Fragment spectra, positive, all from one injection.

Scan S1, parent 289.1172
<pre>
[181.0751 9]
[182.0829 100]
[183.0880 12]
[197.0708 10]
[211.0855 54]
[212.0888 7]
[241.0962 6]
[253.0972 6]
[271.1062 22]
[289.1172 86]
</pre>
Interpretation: Ion C15H17N2O4+, likely [M+H]+ of C15H16N2O4; structure open. Confidence 1.00. Observed at 192 s.
Candidates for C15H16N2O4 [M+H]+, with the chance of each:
  0.15 OCC(O)C(O)C(O)c1nccc2c1[nH]c1ccccc12 (in silico)
  0.85 other
Assigned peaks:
  289.1172: precursor
  271.1062: C15H15N2O3+ loss of H2O
  253.0972: C15H13N2O2+ loss of 2 H2O
  241.0962: C14H13N2O2+ loss of CH4O2
  211.0855: C13H11N2O+ loss of C2H6O3
  197.0708: C12H9N2O+ loss of C3H8O3
  181.0751: C12H9N2+

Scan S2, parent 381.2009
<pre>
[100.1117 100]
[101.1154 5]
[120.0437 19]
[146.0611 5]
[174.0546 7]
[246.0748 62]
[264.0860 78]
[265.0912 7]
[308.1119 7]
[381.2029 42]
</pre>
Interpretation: Ion C19H29N2O6+, likely [M+H]+ of C19H28N2O6; structure open. Confidence 0.96. Observed at 192 s.
Assigned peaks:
  381.2029: precursor
  308.1119: C15H18NO6+ loss of C4H11N
  264.0860: C13H14NO5+
  174.0546: C10H8NO2+
  100.1117: C6H14N+

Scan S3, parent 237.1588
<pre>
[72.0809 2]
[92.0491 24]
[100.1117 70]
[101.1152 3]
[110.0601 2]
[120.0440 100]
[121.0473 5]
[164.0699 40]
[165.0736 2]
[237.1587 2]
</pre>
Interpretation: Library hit: Procaine; C13H20N2O2; [M+H]+; CCN(CC)CCOC(=O)c1ccc(N)cc1. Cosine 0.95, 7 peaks. Observed at 192 s.
Assigned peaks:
  237.1587: precursor
  164.0699: C9H10NO2+ from *CCOC(=O)c1ccc(N)cc1
  100.1117: C6H14N+
  92.0491: C6H6N+
  72.0809: C4H10N+ from *N(CC)CC

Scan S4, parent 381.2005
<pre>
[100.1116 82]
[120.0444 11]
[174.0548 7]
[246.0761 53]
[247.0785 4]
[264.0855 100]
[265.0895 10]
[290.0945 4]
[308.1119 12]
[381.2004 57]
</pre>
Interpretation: Ion C19H29N2O6+, likely [M+H]+ of C19H28N2O6; structure open. Confidence 0.96. Observed at 193 s.
Assigned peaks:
  381.2004: precursor
  308.1119: C15H18NO6+ loss of C4H11N
  264.0855: C13H14NO5+
  174.0548: C10H8NO2+
  100.1116: C6H14N+

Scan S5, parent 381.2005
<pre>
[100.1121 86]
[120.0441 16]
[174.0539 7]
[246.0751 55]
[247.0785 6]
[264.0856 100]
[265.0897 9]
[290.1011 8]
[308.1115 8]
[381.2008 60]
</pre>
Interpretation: Ion C19H29N2O6+, likely [M+H]+ of C19H28N2O6; structure open. Confidence 0.96. Observed at 193 s.
Assigned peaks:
  381.2008: precursor
  308.1115: C15H18NO6+ loss of C4H11N
  264.0856: C13H14NO5+
  174.0539: C10H8NO2+
  100.1121: C6H14N+

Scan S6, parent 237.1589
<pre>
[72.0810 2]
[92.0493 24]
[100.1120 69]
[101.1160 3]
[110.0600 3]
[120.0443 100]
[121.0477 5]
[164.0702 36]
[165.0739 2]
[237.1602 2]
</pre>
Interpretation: Level 2: Procaine | C13H20N2O2 | [M+H]+ | CCN(CC)CCOC(=O)c1ccc(N)cc1 Stereochemistry is not determined. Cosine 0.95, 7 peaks. Observed at 194 s.
Assigned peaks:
  237.1602: precursor
  164.0702: C9H10NO2+ from *CCOC(=O)c1ccc(N)cc1
  100.1120: C6H14N+
  92.0493: C6H6N+
  72.0810: C4H10N+ from *N(CC)CC

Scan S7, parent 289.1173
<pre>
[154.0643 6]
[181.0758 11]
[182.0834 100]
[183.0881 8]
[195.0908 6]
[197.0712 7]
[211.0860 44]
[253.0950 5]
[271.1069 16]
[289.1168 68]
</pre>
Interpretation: Ion C15H17N2O4+, likely [M+H]+ of C15H16N2O4; structure open. Confidence 1.00. Observed at 194 s.
Candidates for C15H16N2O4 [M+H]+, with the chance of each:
  0.15 OCC(O)C(O)C(O)c1nccc2c1[nH]c1ccccc12 (in silico)
  0.85 other
Assigned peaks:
  289.1168: precursor
  271.1069: C15H15N2O3+ loss of H2O
  253.0950: C15H13N2O2+ loss of 2 H2O
  211.0860: C13H11N2O+ loss of C2H6O3
  197.0712: C12H9N2O+ loss of C3H8O3
  195.0908: C13H11N2+ loss of C2H6O4
  181.0758: C12H9N2+
  154.0643: C11H8N+

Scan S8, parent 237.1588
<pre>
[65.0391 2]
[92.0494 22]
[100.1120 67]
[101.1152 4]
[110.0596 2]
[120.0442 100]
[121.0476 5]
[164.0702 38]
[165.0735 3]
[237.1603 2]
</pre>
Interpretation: Procaine, C13H20N2O2, [M+H]+, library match (level 2). SMILES CCN(CC)CCOC(=O)c1ccc(N)cc1. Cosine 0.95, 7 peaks. Observed at 195 s.
Assigned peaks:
  237.1603: precursor
  164.0702: C9H10NO2+ from *CCOC(=O)c1ccc(N)cc1
  100.1120: C6H14N+
  92.0494: C6H6N+

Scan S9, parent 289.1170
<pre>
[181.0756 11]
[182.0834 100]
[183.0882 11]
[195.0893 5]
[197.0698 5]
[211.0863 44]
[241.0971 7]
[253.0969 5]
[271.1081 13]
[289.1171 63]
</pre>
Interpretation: Ion C15H17N2O4+, likely [M+H]+ of C15H16N2O4; structure open. Confidence 1.00. Observed at 195 s.
Candidates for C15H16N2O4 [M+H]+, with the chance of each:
  0.15 OCC(O)C(O)C(O)c1nccc2c1[nH]c1ccccc12 (in silico)
  0.85 other
Assigned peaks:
  289.1171: precursor
  271.1081: C15H15N2O3+ loss of H2O
  253.0969: C15H13N2O2+ loss of 2 H2O
  241.0971: C14H13N2O2+ loss of CH4O2
  211.0863: C13H11N2O+ loss of C2H6O3
  197.0698: C12H9N2O+ loss of C3H8O3
  195.0893: C13H11N2+ loss of C2H6O4
  181.0756: C12H9N2+

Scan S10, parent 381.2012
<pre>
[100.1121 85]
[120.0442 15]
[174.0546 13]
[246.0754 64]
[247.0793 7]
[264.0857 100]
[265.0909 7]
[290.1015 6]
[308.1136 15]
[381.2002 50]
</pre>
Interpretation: Ion C19H29N2O6+, likely [M+H]+ of C19H28N2O6; structure open. Confidence 0.96. Observed at 195 s.
Assigned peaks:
  381.2002: precursor
  308.1136: C15H18NO6+ loss of C4H11N
  264.0857: C13H14NO5+
  174.0546: C10H8NO2+
  100.1121: C6H14N+

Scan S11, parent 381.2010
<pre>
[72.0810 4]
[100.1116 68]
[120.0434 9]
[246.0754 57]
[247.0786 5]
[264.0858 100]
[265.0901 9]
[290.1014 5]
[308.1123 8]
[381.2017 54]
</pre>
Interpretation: Ion C19H29N2O6+, likely [M+H]+ of C19H28N2O6; structure open. Confidence 0.96. Observed at 195 s.
Assigned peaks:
  381.2017: precursor
  308.1123: C15H18NO6+ loss of C4H11N
  264.0858: C13H14NO5+
  100.1116: C6H14N+
  72.0810: C4H10N+

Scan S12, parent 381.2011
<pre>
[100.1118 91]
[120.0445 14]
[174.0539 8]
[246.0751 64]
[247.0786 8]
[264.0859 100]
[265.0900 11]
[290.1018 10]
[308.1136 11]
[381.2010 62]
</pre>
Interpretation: Ion C19H29N2O6+, likely [M+H]+ of C19H28N2O6; structure open. Confidence 0.96. Observed at 196 s.
Assigned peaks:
  381.2010: precursor
  264.0859: C13H14NO5+
  174.0539: C10H8NO2+
  100.1118: C6H14N+

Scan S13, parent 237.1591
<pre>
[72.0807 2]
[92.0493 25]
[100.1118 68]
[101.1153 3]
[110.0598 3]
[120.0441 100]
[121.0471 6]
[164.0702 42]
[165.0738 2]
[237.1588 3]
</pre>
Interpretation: C13H20N2O2, seen as [M+H]+. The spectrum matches Procaine, CCN(CC)CCOC(=O)c1ccc(N)cc1 (MSI level 2). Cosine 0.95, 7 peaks. Observed at 196 s.
Assigned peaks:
  237.1588: precursor
  164.0702: C9H10NO2+ from *CCOC(=O)c1ccc(N)cc1
  100.1118: C6H14N+
  92.0493: C6H6N+
  72.0807: C4H10N+ from *N(CC)CC

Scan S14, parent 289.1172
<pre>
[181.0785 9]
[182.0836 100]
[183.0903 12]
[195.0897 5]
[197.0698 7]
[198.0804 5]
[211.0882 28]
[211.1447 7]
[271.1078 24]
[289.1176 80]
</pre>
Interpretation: Ion C15H17N2O4+, likely [M+H]+ of C15H16N2O4; structure open. Confidence 0.99. Observed at 196 s.
Candidates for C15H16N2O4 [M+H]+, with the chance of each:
  0.15 OCC(O)C(O)C(O)c1nccc2c1[nH]c1ccccc12 (in silico)
  0.85 other
Assigned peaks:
  289.1176: precursor
  271.1078: C15H15N2O3+ loss of H2O
  197.0698: C12H9N2O+ loss of C3H8O3
  195.0897: C13H11N2+ loss of C2H6O4
  183.0903: C12H11N2+

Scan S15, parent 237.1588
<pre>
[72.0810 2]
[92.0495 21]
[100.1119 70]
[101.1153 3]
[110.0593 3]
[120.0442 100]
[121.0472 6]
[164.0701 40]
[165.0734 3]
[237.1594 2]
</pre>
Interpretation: Procaine, C13H20N2O2, [M+H]+, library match (level 2). SMILES CCN(CC)CCOC(=O)c1ccc(N)cc1. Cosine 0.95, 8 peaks. Observed at 197 s.
Assigned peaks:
  237.1594: precursor
  164.0701: C9H10NO2+ from *CCOC(=O)c1ccc(N)cc1
  100.1119: C6H14N+
  92.0495: C6H6N+
  72.0810: C4H10N+ from *N(CC)CC

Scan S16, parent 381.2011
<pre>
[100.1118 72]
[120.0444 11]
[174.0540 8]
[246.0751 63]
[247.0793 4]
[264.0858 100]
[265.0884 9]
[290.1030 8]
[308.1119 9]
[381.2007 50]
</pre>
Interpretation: Ion C19H29N2O6+, likely [M+H]+ of C19H28N2O6; structure open. Confidence 0.96. Observed at 198 s.
Assigned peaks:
  381.2007: precursor
  308.1119: C15H18NO6+ loss of C4H11N
  264.0858: C13H14NO5+
  174.0540: C10H8NO2+
  100.1118: C6H14N+

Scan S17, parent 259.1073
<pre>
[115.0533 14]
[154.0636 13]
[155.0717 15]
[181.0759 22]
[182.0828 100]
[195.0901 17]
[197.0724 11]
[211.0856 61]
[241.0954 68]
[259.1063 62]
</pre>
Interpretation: Ion C14H15N2O3+, likely [M+H]+ of C14H14N2O3; structure open. Confidence 0.99. Observed at 198 s.
Candidates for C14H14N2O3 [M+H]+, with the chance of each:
  0.16 OCC(O)C(O)c1nccc2c1[nH]c1ccccc12 (in silico)
  0.03 OC(O)C(O)Cc1nccc2c1[nH]c1ccccc12 (in silico)
  0.81 other
Assigned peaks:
  259.1063: precursor
  241.0954: C14H13N2O2+ loss of H2O
  211.0856: C13H11N2O+ loss of CH4O2
  195.0901: C13H11N2+ loss of CH2O2 + H2O
  181.0759: C12H9N2+ loss of C2H6O3
  154.0636: C11H8N+
  115.0533: C9H7+

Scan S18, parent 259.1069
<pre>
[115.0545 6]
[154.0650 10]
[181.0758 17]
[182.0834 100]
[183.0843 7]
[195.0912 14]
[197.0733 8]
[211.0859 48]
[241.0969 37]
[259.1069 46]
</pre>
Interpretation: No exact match. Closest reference: Velnacrine, Nc1c2c(nc3ccccc13)CCCC2O ([M+H]+ 215.1179), shifted by +43.9898 (+CO2). Formula C14H14N2O3, [M+H]+. Treat the relationship as a lead only. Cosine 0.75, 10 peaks. Observed at 199 s.
Assigned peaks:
  259.1069: precursor
  241.0969: C14H13N2O2+ loss of H2O
  195.0912: C13H11N2+ loss of CH2O2 + H2O
  181.0758: C12H9N2+ loss of C2H6O3
  154.0650: C11H8N+
  115.0545: C9H7+

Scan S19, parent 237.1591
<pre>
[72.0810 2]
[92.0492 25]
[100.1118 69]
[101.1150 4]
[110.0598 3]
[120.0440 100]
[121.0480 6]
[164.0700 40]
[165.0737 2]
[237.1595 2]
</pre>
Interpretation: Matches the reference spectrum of Procaine. Formula C13H20N2O2, ion [M+H]+, structure CCN(CC)CCOC(=O)c1ccc(N)cc1. Regioisomers cannot be ruled out by MS2. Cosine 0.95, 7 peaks. Observed at 199 s.
Assigned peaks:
  237.1595: precursor
  164.0700: C9H10NO2+ from *CCOC(=O)c1ccc(N)cc1
  100.1118: C6H14N+
  92.0492: C6H6N+
  72.0810: C4H10N+ from *N(CC)CC

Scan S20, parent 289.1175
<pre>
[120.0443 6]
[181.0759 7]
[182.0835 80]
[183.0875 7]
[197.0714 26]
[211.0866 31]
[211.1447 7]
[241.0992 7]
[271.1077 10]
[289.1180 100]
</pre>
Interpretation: Ion C15H17N2O4+, likely [M+H]+ of C15H16N2O4; structure open. Confidence 0.99. Observed at 199 s.
Candidates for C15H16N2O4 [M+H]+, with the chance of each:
  0.15 OCC(O)C(O)C(O)c1nccc2c1[nH]c1ccccc12 (in silico)
  0.85 other
Assigned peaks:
  289.1180: precursor
  271.1077: C15H15N2O3+ loss of H2O
  211.0866: C13H11N2O+ loss of C2H6O3
  181.0759: C12H9N2+

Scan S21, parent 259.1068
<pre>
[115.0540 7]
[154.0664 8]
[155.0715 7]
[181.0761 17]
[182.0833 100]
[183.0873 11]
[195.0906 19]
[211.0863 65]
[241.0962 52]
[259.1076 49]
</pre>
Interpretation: Level 3: related to the [M+H]+ ion of Velnacrine, Nc1c2c(nc3ccccc13)CCCC2O, with +CO2 (+43.9898 Da). That gives C14H14N2O3 ([M+H]+). Treat the relationship as a lead only. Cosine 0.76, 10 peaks. Observed at 201 s.
Assigned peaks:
  259.1076: precursor
  241.0962: C14H13N2O2+ loss of H2O
  195.0906: C13H11N2+ loss of CH2O2 + H2O
  181.0761: C12H9N2+ loss of C2H6O3
  115.0540: C9H7+

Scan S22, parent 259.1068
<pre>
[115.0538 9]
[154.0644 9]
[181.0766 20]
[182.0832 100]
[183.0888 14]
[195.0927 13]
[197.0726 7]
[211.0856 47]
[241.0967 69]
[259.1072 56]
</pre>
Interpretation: Ion C14H15N2O3+, likely [M+H]+ of C14H14N2O3; structure open. Confidence 0.99. Observed at 202 s.
Candidates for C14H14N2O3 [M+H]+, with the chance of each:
  0.16 OCC(O)C(O)c1nccc2c1[nH]c1ccccc12 (in silico)
  0.03 OC(O)C(O)Cc1nccc2c1[nH]c1ccccc12 (in silico)
  0.81 other
Assigned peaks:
  259.1072: precursor
  241.0967: C14H13N2O2+ loss of H2O
  211.0856: C13H11N2O+ loss of CH4O2
  154.0644: C11H8N+
  115.0538: C9H7+

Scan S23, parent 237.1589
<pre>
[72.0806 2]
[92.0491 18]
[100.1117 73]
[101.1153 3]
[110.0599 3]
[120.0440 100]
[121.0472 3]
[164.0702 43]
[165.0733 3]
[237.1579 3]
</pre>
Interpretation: Level 2: Procaine | C13H20N2O2 | [M+H]+ | CCN(CC)CCOC(=O)c1ccc(N)cc1. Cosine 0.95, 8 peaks. Observed at 203 s.
Assigned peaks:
  237.1579: precursor
  164.0702: C9H10NO2+ from *CCOC(=O)c1ccc(N)cc1
  100.1117: C6H14N+
  92.0491: C6H6N+
  72.0806: C4H10N+ from *N(CC)CC

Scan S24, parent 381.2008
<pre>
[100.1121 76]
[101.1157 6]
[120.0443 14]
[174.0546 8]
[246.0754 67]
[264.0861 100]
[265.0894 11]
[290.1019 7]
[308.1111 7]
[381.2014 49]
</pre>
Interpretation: Ion C19H29N2O6+, likely [M+H]+ of C19H28N2O6; structure open. Confidence 0.96. Observed at 203 s.
Assigned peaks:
  381.2014: precursor
  308.1111: C15H18NO6+ loss of C4H11N
  264.0861: C13H14NO5+
  174.0546: C10H8NO2+
  100.1121: C6H14N+

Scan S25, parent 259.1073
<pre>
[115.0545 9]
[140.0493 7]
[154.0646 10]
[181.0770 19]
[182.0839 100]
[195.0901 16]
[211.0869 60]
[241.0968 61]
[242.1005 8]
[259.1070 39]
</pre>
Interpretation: Ion C14H15N2O3+, likely [M+H]+ of C14H14N2O3; structure open. Confidence 0.98. Observed at 204 s.
Candidates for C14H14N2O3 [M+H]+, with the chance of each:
  0.16 OCC(O)C(O)c1nccc2c1[nH]c1ccccc12 (in silico)
  0.03 OC(O)C(O)Cc1nccc2c1[nH]c1ccccc12 (in silico)
  0.81 other
Assigned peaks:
  259.1070: precursor
  241.0968: C14H13N2O2+ loss of H2O
  211.0869: C13H11N2O+ loss of CH4O2
  195.0901: C13H11N2+ loss of CH2O2 + H2O
  154.0646: C11H8N+
  140.0493: C10H6N+
  115.0545: C9H7+

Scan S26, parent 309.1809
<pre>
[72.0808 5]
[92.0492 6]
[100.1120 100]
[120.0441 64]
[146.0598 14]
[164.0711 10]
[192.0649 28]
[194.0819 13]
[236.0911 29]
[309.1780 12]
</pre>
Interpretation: Ion C16H25N2O4+, likely [M+H]+ of C16H24N2O4; structure open. Likely class: Benzene and substituted derivatives. Confidence 0.98. Observed at 204 s.
Candidates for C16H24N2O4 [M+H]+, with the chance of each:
  0.22 CCN(CC)CCOC(=O)c1ccc(NC(=O)C(C)O)cc1 (in silico)
  0.78 other
Assigned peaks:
  309.1780: precursor
  236.0911: C12H14NO4+ loss of C4H11N
  192.0649: C10H10NO3+
  146.0598: C9H8NO+
  100.1120: C6H14N+
  92.0492: C6H6N+
  72.0808: C4H10N+

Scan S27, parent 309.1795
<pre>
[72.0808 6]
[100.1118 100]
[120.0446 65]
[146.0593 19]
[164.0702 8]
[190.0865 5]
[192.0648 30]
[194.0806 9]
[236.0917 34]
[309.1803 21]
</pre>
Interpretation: Ion C16H25N2O4+, likely [M+H]+ of C16H24N2O4; structure open. Confidence 0.98. Observed at 204 s.
Candidates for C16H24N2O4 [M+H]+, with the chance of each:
  0.22 CCN(CC)CCOC(=O)c1ccc(NC(=O)C(C)O)cc1 (in silico)
  0.78 other
Assigned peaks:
  309.1803: precursor
  236.0917: C12H14NO4+ loss of C4H11N
  194.0806: C10H12NO3+
  192.0648: C10H10NO3+
  190.0865: C11H12NO2+
  164.0702: C9H10NO2+
  146.0593: C9H8NO+
  100.1118: C6H14N+
  72.0808: C4H10N+

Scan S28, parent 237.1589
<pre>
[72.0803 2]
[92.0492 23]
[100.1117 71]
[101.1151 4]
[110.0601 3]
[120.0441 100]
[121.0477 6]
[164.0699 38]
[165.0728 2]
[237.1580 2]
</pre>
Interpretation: Level 2: Procaine | C13H20N2O2 | [M+H]+ | CCN(CC)CCOC(=O)c1ccc(N)cc1 Stereochemistry is not determined. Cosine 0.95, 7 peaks. Observed at 205 s.
Assigned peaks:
  237.1580: precursor
  164.0699: C9H10NO2+ from *CCOC(=O)c1ccc(N)cc1
  100.1117: C6H14N+
  92.0492: C6H6N+
  72.0803: C4H10N+ from *N(CC)CC

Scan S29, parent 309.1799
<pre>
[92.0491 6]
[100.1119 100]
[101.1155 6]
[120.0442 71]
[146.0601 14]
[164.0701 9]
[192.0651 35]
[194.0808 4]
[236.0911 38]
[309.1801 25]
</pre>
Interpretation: Ion C16H25N2O4+, likely [M+H]+ of C16H24N2O4; structure open. Confidence 0.98. Observed at 205 s.
Candidates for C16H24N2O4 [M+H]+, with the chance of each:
  0.22 CCN(CC)CCOC(=O)c1ccc(NC(=O)C(C)O)cc1 (in silico)
  0.78 other
Assigned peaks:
  309.1801: precursor
  236.0911: C12H14NO4+ loss of C4H11N
  194.0808: C10H12NO3+
  192.0651: C10H10NO3+
  164.0701: C9H10NO2+
  146.0601: C9H8NO+
  100.1119: C6H14N+
  92.0491: C6H6N+

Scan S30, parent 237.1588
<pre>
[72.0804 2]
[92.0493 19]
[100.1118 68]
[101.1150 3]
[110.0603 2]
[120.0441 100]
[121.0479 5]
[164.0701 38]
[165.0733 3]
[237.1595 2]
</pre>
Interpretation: [M+H]+ of Procaine (C13H20N2O2); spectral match. CCN(CC)CCOC(=O)c1ccc(N)cc1. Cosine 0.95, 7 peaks. Observed at 206 s.
Assigned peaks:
  237.1595: precursor
  164.0701: C9H10NO2+ from *CCOC(=O)c1ccc(N)cc1
  100.1118: C6H14N+
  92.0493: C6H6N+
  72.0804: C4H10N+ from *N(CC)CC

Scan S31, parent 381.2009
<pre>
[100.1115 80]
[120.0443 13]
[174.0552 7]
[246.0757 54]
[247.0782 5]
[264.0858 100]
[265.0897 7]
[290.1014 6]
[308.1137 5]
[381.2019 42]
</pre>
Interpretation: Ion C19H29N2O6+, likely [M+H]+ of C19H28N2O6; structure open. Confidence 0.96. Observed at 207 s.
Assigned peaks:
  381.2019: precursor
  264.0858: C13H14NO5+
  174.0552: C10H8NO2+
  100.1115: C6H14N+

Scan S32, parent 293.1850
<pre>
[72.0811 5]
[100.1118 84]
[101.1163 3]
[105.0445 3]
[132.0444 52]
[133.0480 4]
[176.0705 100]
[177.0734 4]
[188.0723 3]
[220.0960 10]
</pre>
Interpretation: Ion C16H25N2O3+, likely [M+H]+ of C16H24N2O3; structure open. Confidence 0.99. Observed at 208 s.
Candidates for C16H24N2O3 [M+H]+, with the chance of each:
  0.19 CCN(CC)CCOC(=O)c1ccc(NCCC=O)cc1 (in silico)
  0.81 other
Assigned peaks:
  220.0960: C12H14NO3+ loss of C4H11N
  176.0705: C10H10NO2+
  132.0444: C8H6NO+
  100.1118: C6H14N+
  72.0811: C4H10N+

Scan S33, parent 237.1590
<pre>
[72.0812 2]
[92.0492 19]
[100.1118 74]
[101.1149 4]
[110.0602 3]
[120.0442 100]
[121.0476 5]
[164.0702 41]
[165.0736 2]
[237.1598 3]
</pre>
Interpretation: Neutral formula C13H20N2O2 ([M+H]+); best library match Procaine, SMILES CCN(CC)CCOC(=O)c1ccc(N)cc1. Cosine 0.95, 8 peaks. Observed at 208 s.
Assigned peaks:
  237.1598: precursor
  164.0702: C9H10NO2+ from *CCOC(=O)c1ccc(N)cc1
  100.1118: C6H14N+
  92.0492: C6H6N+
  72.0812: C4H10N+ from *N(CC)CC

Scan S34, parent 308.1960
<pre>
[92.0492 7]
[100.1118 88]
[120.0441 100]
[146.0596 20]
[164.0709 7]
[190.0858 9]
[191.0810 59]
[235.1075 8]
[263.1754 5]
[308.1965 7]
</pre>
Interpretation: Ion C16H26N3O3+, likely [M+H]+ of C16H25N3O3; structure open. Confidence 0.98. Observed at 208 s.
Candidates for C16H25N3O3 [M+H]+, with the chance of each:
  0.21 CCN(CC)CCOC(=O)c1ccc(NC(=O)C(C)N)cc1 (in silico)
  0.79 other
Assigned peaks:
  308.1965: precursor
  263.1754: C15H23N2O2+ loss of CH3NO
  235.1075: C12H15N2O3+ loss of C4H11N
  191.0810: C10H11N2O2+
  190.0858: C11H12NO2+
  164.0709: C9H10NO2+
  146.0596: C9H8NO+
  100.1118: C6H14N+
  92.0492: C6H6N+

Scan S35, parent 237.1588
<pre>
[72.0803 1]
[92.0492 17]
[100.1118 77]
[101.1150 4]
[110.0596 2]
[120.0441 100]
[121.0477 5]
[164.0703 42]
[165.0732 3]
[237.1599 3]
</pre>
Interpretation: [M+H]+, C13H20N2O2, CCN(CC)CCOC(=O)c1ccc(N)cc1, Procaine [level 2]. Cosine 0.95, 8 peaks. Observed at 209 s.
Assigned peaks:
  237.1599: precursor
  164.0703: C9H10NO2+ from *CCOC(=O)c1ccc(N)cc1
  100.1118: C6H14N+
  92.0492: C6H6N+
  72.0803: C4H10N+ from *N(CC)CC

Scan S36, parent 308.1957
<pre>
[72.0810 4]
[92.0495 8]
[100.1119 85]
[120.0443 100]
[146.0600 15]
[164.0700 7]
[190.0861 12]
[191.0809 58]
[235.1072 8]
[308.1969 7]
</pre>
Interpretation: Ion C16H26N3O3+, likely [M+H]+ of C16H25N3O3; structure open. Confidence 0.98. Observed at 209 s.
Candidates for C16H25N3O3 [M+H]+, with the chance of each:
  0.21 CCN(CC)CCOC(=O)c1ccc(NC(=O)C(C)N)cc1 (in silico)
  0.79 other
Assigned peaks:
  308.1969: precursor
  235.1072: C12H15N2O3+ loss of C4H11N
  191.0809: C10H11N2O2+
  190.0861: C11H12NO2+
  164.0700: C9H10NO2+
  146.0600: C9H8NO+
  100.1119: C6H14N+
  92.0495: C6H6N+
  72.0810: C4H10N+

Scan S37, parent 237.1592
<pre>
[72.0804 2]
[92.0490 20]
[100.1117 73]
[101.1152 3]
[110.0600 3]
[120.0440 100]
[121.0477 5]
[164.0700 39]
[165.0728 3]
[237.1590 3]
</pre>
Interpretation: [M+H]+, C13H20N2O2, c1cc(N)ccc1C(=O)OCCN(CC)CC, Procaine [level 2] No standard was run, so an isomer is possible. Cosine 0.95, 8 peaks. Observed at 210 s.
Assigned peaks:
  237.1590: precursor
  164.0700: C9H10NO2+ from *CCOC(=O)c1ccc(N)cc1
  100.1117: C6H14N+
  92.0490: C6H6N+
  72.0804: C4H10N+ from *N(CC)CC

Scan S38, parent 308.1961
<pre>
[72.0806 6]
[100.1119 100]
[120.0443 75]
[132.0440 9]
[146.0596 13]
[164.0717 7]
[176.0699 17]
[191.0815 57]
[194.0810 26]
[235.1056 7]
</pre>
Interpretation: Ion C16H26N3O3+, likely [M+H]+ of C16H25N3O3; structure open. Confidence 0.97. Observed at 211 s.
Candidates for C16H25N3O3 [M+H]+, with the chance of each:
  0.21 CCN(CC)CCOC(=O)c1ccc(NC(=O)C(C)N)cc1 (in silico)
  0.79 other
Assigned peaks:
  235.1056: C12H15N2O3+ loss of C4H11N
  194.0810: C10H12NO3+
  191.0815: C10H11N2O2+
  176.0699: C10H10NO2+
  146.0596: C9H8NO+
  132.0440: C8H6NO+
  100.1119: C6H14N+
  72.0806: C4H10N+

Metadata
Mass spectrometer: ESI-qQTOF Impact II
Run type: medium control
Medium: A1 medium
Study: Streptomyces sp. BRA-346 ChemicalElicitation
Keywords: Marine Bacteria, Chemical Elicitation, Epoxyketone peptides, Proteasome inhibitors, Metabolomics, NP3_MS_Workflow
